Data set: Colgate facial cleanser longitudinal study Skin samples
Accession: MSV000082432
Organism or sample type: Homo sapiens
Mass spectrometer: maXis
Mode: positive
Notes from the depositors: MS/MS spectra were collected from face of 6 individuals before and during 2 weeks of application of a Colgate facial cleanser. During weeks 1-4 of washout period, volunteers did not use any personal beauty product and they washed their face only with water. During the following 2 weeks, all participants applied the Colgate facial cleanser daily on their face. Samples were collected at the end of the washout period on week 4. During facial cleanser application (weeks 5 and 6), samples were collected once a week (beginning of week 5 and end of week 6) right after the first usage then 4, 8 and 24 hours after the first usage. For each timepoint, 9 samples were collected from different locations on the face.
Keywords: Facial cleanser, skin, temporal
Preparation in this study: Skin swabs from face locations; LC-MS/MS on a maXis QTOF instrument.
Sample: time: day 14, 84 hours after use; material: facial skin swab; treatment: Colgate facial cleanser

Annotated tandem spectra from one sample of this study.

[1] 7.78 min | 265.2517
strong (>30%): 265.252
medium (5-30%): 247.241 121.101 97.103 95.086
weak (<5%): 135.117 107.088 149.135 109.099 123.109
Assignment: Composition C18H33O+; not identified further. Confidence 1.00.

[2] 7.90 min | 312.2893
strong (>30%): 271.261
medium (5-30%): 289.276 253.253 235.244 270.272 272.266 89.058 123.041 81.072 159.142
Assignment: Composition C19H38NO2+; not identified further. Confidence 0.97.

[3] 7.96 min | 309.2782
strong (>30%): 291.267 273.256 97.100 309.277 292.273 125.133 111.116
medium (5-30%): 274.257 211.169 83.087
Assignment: Lipid FA 20:2 (C20H36O2, [M+H]+); chains and positions are not fixed. Confidence 0.93.

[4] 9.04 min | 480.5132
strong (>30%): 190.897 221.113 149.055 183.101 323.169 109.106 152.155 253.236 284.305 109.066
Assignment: No confident match or formula.

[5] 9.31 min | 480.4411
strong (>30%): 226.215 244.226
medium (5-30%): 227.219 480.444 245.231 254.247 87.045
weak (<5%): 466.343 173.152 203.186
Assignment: Composition C30H58NO3+; not identified further. Confidence 0.98.

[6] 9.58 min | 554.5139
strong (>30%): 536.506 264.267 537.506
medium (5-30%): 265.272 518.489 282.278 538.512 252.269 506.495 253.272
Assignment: Ion C34H68NO4+, likely [M+H]+ of C34H67NO4; structure open. Confidence 0.97.
